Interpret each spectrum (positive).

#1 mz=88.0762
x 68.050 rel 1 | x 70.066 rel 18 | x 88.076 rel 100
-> C4H10NO+; most likely C4H9NO as [M+H]+. No structure assigned. Estimated probability 0.97. Observed at 13.2 min. Collision energy 35.
Peaks:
  70.066: C4H8N+ (H2O lost)
  88.076: precursor
Ranked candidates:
  2-(1-Aziridinyl)ethanol, OCCN1CC1 as [M+H]+ (0.09)
  Morpholine, C1COCCN1 as [M+H]+ (0.06)
  Diethanolamine, OCCNCCO as [M+H-H2O]+ (0.05)
  pyrrolidin-3-ol, OC1CCNC1 as [M+H]+ (0.04)
  other (0.76)

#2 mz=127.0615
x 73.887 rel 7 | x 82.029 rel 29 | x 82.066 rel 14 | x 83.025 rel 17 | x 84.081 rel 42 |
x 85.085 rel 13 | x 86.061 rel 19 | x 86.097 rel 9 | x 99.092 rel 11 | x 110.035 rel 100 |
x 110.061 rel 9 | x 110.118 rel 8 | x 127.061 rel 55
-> C4H7N4O+; most likely C4H6N4O as [M+H]+. No structure assigned. Estimated probability 0.91. Observed at 14.7 min. Collision energy 35.
Peaks:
  83.025: C3H3N2O+ (CH4N2 lost)
  110.035: C4H4N3O+ (NH3 lost)
  127.061: precursor
Ranked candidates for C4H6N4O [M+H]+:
  5-Aminoimidazole-4-carboxamide, NC(=O)c1nc[nH]c1N (0.18)
  other (0.82)

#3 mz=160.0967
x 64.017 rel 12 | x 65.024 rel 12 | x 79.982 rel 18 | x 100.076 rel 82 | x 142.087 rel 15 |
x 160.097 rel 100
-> C7H14NO3+; most likely C7H13NO3 as [M+H]+. No structure assigned. Estimated probability 0.77. Observed at 15.0 min. Collision energy 35.
Peaks:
  64.017: C4H2N+ (C3H12O3 lost)
  65.024: CH5O3+ (C6H9N lost)
  100.076: C5H10NO+ (C2H4O2 lost)
  142.087: C7H12NO2+ (H2O lost)
  160.097: precursor
Ranked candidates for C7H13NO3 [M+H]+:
  C2:0 N-Acyl 5-aminovaleric acid, CC(=O)NCCCCC(=O)O (0.32)
  methyl 5-hydroxypiperidine-2-carboxylate, COC(=O)C1CCC(O)CN1 (0.07)
  other (0.61)

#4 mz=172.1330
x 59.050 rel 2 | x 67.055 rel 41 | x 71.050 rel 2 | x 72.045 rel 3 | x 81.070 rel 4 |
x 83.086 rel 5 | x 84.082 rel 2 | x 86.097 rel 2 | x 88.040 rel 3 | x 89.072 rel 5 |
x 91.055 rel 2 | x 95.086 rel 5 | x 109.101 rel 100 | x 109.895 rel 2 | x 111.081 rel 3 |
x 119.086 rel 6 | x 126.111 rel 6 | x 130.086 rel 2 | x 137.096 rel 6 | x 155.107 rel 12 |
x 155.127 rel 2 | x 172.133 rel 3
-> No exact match. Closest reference: FA 9:2 ([M+H]+ 155.1067), shifted by +17.0265 (+H3N). That gives C9H18NO2+. The scaffold is a hypothesis. Observed at 15.1 min. Collision energy 35.
Peaks:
  59.050: C3H7O+
  67.055: C5H7+
  71.050: C4H7O+
  81.070: C6H9+ (C3H9NO2 lost)
  83.086: C6H11+ (C3H7NO2 lost)
  84.082: C5H10N+ (C4H8O2 lost)
  86.097: C5H12N+ (C4H6O2 lost)
  91.055: C7H7+ (C2H11NO2 lost)
  95.086: C7H11+ (C2H7NO2 lost)
  109.101: C8H13+ (CH5NO2 lost)
  111.081: C7H11O+ (C2H7NO lost)
  119.086: C9H11+ (2 H2O + NH3 lost)
  130.086: C6H12NO2+ (C3H6 lost)
  137.096: C9H13O+ (H2O + NH3 lost)
  155.107: C9H15O2+ (NH3 lost)
  172.133: precursor

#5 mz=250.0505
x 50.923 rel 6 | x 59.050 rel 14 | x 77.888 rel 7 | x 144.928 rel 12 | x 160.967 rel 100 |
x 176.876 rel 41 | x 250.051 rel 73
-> Ion formula C7H17KNO4S+; adduct and structure open. Another ion of the same compound would help confirm this. Estimated probability 0.95. Observed at 15.9 min. Collision energy 35.
Peaks:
  59.050: C3H7O+
  160.967: C3H6KO3S+ (C4H11NO lost)
  250.051: precursor

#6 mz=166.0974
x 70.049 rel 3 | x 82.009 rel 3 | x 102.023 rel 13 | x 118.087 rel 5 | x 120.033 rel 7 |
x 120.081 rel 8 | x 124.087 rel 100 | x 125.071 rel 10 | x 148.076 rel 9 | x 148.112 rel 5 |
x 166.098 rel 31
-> C8H12N3O+; most likely C8H11N3O as [M+H]+. No structure assigned. Likely class: Organonitrogen compounds. Estimated probability 0.92. Observed at 16.2 min. Collision energy 35.
Peaks:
  124.087: C6H10N3+ (C2H2O lost)
  125.071: C6H9N2O+ (C2H3N lost)
  166.098: precursor

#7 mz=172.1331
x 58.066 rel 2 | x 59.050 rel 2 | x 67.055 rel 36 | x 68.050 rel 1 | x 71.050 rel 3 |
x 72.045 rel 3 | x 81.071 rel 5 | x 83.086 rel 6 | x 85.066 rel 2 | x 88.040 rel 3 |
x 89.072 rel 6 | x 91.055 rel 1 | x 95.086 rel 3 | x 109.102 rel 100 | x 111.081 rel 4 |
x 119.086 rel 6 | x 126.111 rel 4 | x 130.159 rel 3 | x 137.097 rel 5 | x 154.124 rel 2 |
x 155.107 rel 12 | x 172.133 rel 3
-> Ion formula C9H18NO2+; adduct and structure open. Estimated probability 1.00. Observed at 16.4 min. Collision energy 35.
Peaks:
  67.055: C5H7+
  81.071: C6H9+ (C3H9NO2 lost)
  83.086: C6H11+ (C3H7NO2 lost)
  109.102: C8H13+ (CH5NO2 lost)
  119.086: C9H11+ (2 H2O + NH3 lost)
  137.097: C9H13O+ (H2O + NH3 lost)
  155.107: C9H15O2+ (NH3 lost)
  172.133: precursor

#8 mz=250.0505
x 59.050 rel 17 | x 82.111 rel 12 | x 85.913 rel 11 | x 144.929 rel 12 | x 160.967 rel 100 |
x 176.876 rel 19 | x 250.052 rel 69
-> Ion formula C7H17KNO4S+; adduct and structure open. Another ion of the same compound would help confirm this. Estimated probability 0.97. Observed at 16.6 min. Collision energy 35.
Peaks:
  59.050: C3H7O+
  160.967: C3H6KO3S+ (C4H11NO lost)
  250.052: precursor

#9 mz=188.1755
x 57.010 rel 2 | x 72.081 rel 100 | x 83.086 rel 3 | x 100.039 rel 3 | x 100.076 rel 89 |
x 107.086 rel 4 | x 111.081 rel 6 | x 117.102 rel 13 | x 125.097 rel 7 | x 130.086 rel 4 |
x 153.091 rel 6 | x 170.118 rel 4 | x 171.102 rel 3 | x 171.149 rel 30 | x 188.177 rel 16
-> C9H21N3O, [M+H]+: N1-Acetylspermidine or an isomer (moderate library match). CC(=O)NCCCNCCCCN. Compound class: Carboximidic acids and derivatives. Observed at 18.0 min. Collision energy 35.
Peaks:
  72.081: C4H10N+
  100.076: C5H10NO+ (C4H12N2 lost)
  117.102: C5H13N2O+ (C4H9N lost)
  171.149: C9H19N2O+ (NH3 lost)
  188.177: precursor

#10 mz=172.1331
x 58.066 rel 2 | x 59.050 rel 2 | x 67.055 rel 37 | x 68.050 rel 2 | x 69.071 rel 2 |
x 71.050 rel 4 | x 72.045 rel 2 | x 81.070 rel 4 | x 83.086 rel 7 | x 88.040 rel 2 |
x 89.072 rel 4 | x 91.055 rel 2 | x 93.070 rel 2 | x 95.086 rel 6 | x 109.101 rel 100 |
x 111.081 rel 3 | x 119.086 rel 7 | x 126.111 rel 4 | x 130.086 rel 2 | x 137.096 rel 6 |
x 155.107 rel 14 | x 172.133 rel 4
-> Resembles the [M+H]+ spectrum of FA 9:2 (m/z 155.1067); the precursor differs by +H3N. Ion formula C9H18NO2+. The formula is firmer than the structure. Observed at 18.2 min. Collision energy 35.
Peaks:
  59.050: C3H7O+
  67.055: C5H7+
  69.071: C5H9+
  71.050: C4H7O+
  81.070: C6H9+ (C3H9NO2 lost)
  83.086: C6H11+ (C3H7NO2 lost)
  91.055: C7H7+ (C2H11NO2 lost)
  93.070: C7H9+ (C2H9NO2 lost)
  95.086: C7H11+ (C2H7NO2 lost)
  109.101: C8H13+ (CH5NO2 lost)
  111.081: C7H11O+ (C2H7NO lost)
  119.086: C9H11+ (2 H2O + NH3 lost)
  130.086: C6H12NO2+ (C3H6 lost)
  137.096: C9H13O+ (H2O + NH3 lost)
  155.107: C9H15O2+ (NH3 lost)
  172.133: precursor

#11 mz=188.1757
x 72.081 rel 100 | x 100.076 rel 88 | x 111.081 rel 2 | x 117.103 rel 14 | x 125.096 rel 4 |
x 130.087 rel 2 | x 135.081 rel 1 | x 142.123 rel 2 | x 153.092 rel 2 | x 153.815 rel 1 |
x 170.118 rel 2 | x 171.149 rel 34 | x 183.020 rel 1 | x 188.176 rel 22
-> N1-Acetylspermidine, C9H21N3O, [M+H]+, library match (level 2). SMILES CC(=O)NCCCNCCCCN. Belongs to Organic acids and derivatives / Carboximidic acids and derivatives. Observed at 18.5 min. Collision energy 35.
Peaks:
  72.081: C4H10N+
  100.076: C5H10NO+ (C4H12N2 lost)
  117.103: C5H13N2O+ (C4H9N lost)
  171.149: C9H19N2O+ (NH3 lost)
  188.176: precursor

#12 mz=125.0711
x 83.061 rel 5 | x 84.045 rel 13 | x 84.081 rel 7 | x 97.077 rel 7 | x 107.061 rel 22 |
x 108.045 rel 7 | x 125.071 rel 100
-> Ion formula C6H9N2O+; adduct and structure open. Estimated probability 1.00. Observed at 18.7 min. Collision energy 35.
Peaks:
  83.061: C4H7N2+ (C2H2O lost)
  84.045: C4H6NO+ (C2H3N lost)
  97.077: C5H9N2+ (CO lost)
  107.061: C6H7N2+ (H2O lost)
  108.045: C6H6NO+ (NH3 lost)
  125.071: precursor

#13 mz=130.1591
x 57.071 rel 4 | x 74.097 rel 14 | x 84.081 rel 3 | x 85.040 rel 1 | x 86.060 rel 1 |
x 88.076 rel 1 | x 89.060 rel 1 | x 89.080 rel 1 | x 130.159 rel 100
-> Ion formula C8H20N+; adduct and structure open. Likely class: Organonitrogen compounds. Estimated probability 0.92. Observed at 19.1 min. Collision energy 35.
Peaks:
  57.071: C4H9+ (C4H11N lost)
  74.097: C4H12N+ (C4H8 lost)
  130.159: precursor

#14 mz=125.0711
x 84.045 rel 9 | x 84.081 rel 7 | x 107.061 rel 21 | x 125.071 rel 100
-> Ion formula C6H9N2O+; adduct and structure open. Estimated probability 0.98. Observed at 19.2 min. Collision energy 35.
Peaks:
  84.045: C4H6NO+ (C2H3N lost)
  107.061: C6H7N2+ (H2O lost)
  125.071: precursor

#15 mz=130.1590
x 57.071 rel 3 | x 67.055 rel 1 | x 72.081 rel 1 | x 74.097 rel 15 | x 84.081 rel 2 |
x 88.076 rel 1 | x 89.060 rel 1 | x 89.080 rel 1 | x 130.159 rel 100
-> Ion formula C8H20N+; adduct and structure open. Likely class: Organonitrogen compounds. Estimated probability 0.92. Observed at 19.5 min. Collision energy 35.
Peaks:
  57.071: C4H9+ (C4H11N lost)
  74.097: C4H12N+ (C4H8 lost)
  130.159: precursor

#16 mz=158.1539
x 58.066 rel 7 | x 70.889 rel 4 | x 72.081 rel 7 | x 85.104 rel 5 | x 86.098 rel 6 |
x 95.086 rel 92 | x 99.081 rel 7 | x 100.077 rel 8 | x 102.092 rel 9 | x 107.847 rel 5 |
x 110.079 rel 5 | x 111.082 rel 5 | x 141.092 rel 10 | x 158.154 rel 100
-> Ion formula C9H20NO+; adduct and structure open. Estimated probability 0.92. Observed at 21.8 min. Collision energy 35.
Peaks:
  58.066: C3H8N+
  72.081: C4H10N+ (C5H10O lost)
  86.098: C5H12N+ (C4H8O lost)
  95.086: C7H11+ (C2H9NO lost)
  99.081: C6H11O+ (C3H9N lost)
  100.077: C5H10NO+ (C4H10 lost)
  102.092: C5H12NO+ (C4H8 lost)
  158.154: precursor

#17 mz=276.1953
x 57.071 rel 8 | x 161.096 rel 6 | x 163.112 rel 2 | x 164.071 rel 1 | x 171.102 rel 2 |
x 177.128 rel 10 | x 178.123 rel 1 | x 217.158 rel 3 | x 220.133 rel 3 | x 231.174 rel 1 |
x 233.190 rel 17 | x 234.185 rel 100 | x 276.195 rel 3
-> Ion formula C17H26NO2+; adduct and structure open. Estimated probability 0.99. Observed at 22.9 min. Collision energy 35.
Peaks:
  57.071: C4H9+
  161.096: C11H13O+
  177.128: C12H17O+ (C5H9NO lost)
  233.190: C16H25O+ (HNCO lost)
  234.185: C15H24NO+ (C2H2O lost)
  276.195: precursor

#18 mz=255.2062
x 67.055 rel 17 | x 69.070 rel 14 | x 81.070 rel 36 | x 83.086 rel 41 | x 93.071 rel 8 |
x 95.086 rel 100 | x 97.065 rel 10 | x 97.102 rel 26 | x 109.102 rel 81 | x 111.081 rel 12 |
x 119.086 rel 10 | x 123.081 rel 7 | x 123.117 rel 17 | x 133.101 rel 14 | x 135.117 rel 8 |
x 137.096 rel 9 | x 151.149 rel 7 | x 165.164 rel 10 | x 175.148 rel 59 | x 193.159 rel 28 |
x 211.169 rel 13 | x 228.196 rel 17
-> Ion formula C14H27N2O2+; adduct and structure open. Estimated probability 0.95. Observed at 22.9 min. Collision energy 35.
Peaks:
  67.055: C5H7+
  69.070: C5H9+
  81.070: C6H9+
  83.086: C6H11+
  93.071: C7H9+
  95.086: C7H11+
  97.065: C6H9O+
  97.102: C7H13+
  109.102: C8H13+
  111.081: C7H11O+
  119.086: C9H11+
  123.081: C8H11O+
  123.117: C9H15+
  133.101: C10H13+
  135.117: C10H15+
  137.096: C9H13O+
  151.149: C11H19+
  165.164: C12H21+ (C2H6N2O2 lost)
  175.148: C13H19+ (CH8N2O2 lost)
  193.159: C13H21O+ (CH6N2O lost)
  211.169: C13H23O2+ (CH4N2 lost)
  228.196: C13H26NO2+ (HCN lost)

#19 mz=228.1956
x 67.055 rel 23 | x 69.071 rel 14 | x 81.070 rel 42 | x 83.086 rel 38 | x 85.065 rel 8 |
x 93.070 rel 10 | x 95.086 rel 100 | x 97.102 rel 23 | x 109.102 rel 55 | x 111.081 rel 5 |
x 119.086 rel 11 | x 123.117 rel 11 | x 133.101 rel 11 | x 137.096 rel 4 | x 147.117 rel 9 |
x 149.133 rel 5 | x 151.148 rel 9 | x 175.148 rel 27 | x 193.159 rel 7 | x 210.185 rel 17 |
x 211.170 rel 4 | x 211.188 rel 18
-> Ion formula C13H26NO2+; adduct and structure open. Estimated probability 1.00. Co-elutes with scan 18, which gives this ion as a fragment: possibly formed in the source. Observed at 23.0 min. Collision energy 35.
Peaks:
  67.055: C5H7+
  69.071: C5H9+
  81.070: C6H9+
  83.086: C6H11+
  85.065: C5H9O+
  93.070: C7H9+
  95.086: C7H11+
  97.102: C7H13+
  109.102: C8H13+
  111.081: C7H11O+
  119.086: C9H11+
  123.117: C9H15+
  133.101: C10H13+ (C3H13NO2 lost)
  147.117: C11H15+ (C2H11NO2 lost)
  149.133: C11H17+ (C2H9NO2 lost)
  151.148: C11H19+ (C2H7NO2 lost)
  175.148: C13H19+ (2 H2O + NH3 lost)
  193.159: C13H21O+ (H2O + NH3 lost)
  210.185: C13H24NO+ (H2O lost)
  211.170: C13H23O2+ (NH3 lost)

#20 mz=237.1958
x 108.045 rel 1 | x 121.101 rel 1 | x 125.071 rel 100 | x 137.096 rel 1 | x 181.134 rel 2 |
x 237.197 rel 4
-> C14H25N2O+; most likely C14H24N2O as [M+H]+. No structure assigned. Estimated probability 0.98. Observed at 23.1 min. Collision energy 35.
Peaks:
  125.071: C6H9N2O+
  237.197: precursor
